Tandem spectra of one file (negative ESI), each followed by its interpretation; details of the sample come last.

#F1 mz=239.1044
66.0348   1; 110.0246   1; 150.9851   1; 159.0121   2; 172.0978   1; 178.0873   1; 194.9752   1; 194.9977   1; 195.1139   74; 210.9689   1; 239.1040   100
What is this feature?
Likely formula C11H16N2O4 ([M-H]-, ion C11H15N2O4-). Energy setting: 15.
Ranked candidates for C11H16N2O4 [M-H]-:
NC(CCCCn1cccc1C(=O)O)C(=O)O (in silico) 0.17
not listed 0.83

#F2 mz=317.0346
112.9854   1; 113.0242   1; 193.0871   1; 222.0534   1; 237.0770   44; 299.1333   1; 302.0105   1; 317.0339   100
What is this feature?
Likely formula C12H14O8S ([M-H]-, ion C12H13O8S-). Energy setting: 20.

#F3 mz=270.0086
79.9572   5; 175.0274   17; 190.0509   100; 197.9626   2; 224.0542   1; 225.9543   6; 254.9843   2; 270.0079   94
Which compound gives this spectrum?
Likely formula C10H9NO6S ([M-H]-, ion C10H8NO6S-). Energy setting: 20.

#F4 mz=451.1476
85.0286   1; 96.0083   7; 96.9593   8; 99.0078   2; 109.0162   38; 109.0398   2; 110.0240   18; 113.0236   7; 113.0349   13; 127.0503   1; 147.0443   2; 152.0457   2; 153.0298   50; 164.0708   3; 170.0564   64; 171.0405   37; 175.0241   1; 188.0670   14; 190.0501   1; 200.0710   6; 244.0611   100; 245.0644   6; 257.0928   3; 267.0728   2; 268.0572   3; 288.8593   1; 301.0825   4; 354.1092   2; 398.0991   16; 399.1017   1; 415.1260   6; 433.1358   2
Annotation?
Likely formula C19H24N4O9 ([M-H]-, ion C19H23N4O9-). Energy setting: 30.
Ranked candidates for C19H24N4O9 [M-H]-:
NC(CC(=O)O)C(=O)NCC(=O)NC(CC(=O)O)C(=O)NC(Cc1ccccc1)C(=O)O (in silico) 0.21
not listed 0.79

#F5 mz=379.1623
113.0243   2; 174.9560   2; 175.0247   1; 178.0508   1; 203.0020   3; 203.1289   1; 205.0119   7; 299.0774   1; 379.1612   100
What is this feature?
Unknown. Energy setting: 20.

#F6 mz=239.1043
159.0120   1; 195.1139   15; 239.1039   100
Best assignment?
Likely formula C11H16N2O4 ([M-H]-, ion C11H15N2O4-). Class: Carboxylic acids and derivatives. Energy setting: 10.
Ranked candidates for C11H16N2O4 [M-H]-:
NC(CCCCn1cccc1C(=O)O)C(=O)O (in silico) 0.17
not listed 0.83

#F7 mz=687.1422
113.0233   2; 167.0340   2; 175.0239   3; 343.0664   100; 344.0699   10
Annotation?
Ion formula C28H31O20-; adduct and structure open. Energy setting: 10.

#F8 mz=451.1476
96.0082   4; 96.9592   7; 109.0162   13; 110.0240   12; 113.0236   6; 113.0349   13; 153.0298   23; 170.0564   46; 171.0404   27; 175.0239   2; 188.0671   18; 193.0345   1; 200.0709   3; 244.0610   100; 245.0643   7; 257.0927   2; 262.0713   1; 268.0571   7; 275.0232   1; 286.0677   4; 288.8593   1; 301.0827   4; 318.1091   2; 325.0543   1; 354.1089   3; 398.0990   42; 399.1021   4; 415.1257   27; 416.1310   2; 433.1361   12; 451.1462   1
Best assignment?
Likely formula C19H24N4O9 ([M-H]-, ion C19H23N4O9-). Class: Polypeptides. Energy setting: 25.
Ranked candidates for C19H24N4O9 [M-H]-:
NC(CC(=O)O)C(=O)NCC(=O)NC(CC(=O)O)C(=O)NC(Cc1ccccc1)C(=O)O (in silico) 0.21
not listed 0.79

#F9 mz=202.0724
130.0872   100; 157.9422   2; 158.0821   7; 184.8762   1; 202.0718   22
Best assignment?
Likely formula C8H13NO5 ([M-H]-, ion C8H12NO5-). Class: Carboxylic acids and derivatives. Energy setting: 10.
Ranked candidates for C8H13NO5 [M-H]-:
4-methyl-2-(oxaloamino)pentanoic acid, CC(C)CC(NC(=O)C(=O)O)C(=O)O 0.31
2-[(2-carboxy-2-oxoethyl)amino]-3-methylbutanoic acid, CC(C)C(NCC(=O)C(=O)O)C(=O)O 0.13
not listed 0.56

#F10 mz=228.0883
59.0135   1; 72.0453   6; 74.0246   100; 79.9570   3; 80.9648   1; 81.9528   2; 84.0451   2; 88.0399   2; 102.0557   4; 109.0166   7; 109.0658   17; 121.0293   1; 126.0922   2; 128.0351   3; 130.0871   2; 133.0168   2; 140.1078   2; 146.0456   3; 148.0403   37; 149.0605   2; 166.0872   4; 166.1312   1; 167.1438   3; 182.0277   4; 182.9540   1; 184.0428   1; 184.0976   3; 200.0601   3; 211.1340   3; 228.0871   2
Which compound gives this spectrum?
Likely formula C10H15NO5 ([M-H]-, ion C10H14NO5-). Energy setting: 30.

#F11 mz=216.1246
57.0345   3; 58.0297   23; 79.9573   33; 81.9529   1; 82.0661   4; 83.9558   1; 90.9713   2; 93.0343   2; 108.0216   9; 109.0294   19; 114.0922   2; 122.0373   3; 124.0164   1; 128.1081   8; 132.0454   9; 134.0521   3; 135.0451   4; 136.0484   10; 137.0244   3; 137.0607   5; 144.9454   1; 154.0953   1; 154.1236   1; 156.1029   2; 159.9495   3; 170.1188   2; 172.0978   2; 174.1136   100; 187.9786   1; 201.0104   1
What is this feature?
Ion formula C10H18NO4-; adduct and structure open. Energy setting: 40.

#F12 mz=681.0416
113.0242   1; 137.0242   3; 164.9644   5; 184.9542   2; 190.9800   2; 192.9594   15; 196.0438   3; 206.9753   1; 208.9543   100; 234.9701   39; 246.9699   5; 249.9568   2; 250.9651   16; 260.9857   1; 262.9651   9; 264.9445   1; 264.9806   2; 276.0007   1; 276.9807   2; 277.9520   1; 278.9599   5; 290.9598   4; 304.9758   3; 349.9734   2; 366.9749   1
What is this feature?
Unknown. Energy setting: 40.

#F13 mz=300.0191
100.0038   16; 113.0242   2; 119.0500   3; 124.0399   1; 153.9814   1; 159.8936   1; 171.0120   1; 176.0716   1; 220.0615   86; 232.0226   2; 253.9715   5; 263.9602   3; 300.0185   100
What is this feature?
Likely formula C11H11NO7S ([M-H]-, ion C11H10NO7S-). Class: Carboxylic acids and derivatives. Energy setting: 15.
Ranked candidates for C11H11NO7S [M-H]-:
O=C(O)CNC(=O)C=Cc1ccc(OS(=O)(=O)O)cc1 (in silico) 0.22
2-[[(E)-3-(3-sulfooxyphenyl)prop-2-enoyl]amino]acetic acid, O=C(O)CNC(=O)C=Cc1cccc(OS(=O)(=O)O)c1 0.10
not listed 0.68

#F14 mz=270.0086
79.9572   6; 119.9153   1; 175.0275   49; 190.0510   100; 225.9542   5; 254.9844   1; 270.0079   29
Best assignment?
Likely formula C10H9NO6S ([M-H]-, ion C10H8NO6S-). Energy setting: 25.

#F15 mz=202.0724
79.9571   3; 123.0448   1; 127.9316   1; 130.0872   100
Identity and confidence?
Likely formula C8H13NO5 ([M-H]-, ion C8H12NO5-). Class: Carboxylic acids and derivatives. Energy setting: 25.

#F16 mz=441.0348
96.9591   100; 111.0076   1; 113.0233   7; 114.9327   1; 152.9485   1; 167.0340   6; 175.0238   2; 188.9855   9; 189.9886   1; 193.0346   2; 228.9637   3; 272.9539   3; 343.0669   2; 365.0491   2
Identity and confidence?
Unknown. Energy setting: 25.

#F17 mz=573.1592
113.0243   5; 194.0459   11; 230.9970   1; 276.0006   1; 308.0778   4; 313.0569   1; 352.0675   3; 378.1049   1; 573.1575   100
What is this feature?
Likely formula C23H30N2O15 ([M-H]-, ion C23H29N2O15-). Energy setting: 10.

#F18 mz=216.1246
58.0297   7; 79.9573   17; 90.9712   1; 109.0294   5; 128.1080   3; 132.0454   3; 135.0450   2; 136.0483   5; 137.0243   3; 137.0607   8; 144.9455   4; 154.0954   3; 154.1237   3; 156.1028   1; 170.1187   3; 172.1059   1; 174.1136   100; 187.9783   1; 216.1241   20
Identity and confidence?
Ion formula C10H18NO4-; adduct and structure open. Class: Carboxylic acids and derivatives. Energy setting: 25.

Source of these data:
Organism listed for the study: Homo sapiens
Title: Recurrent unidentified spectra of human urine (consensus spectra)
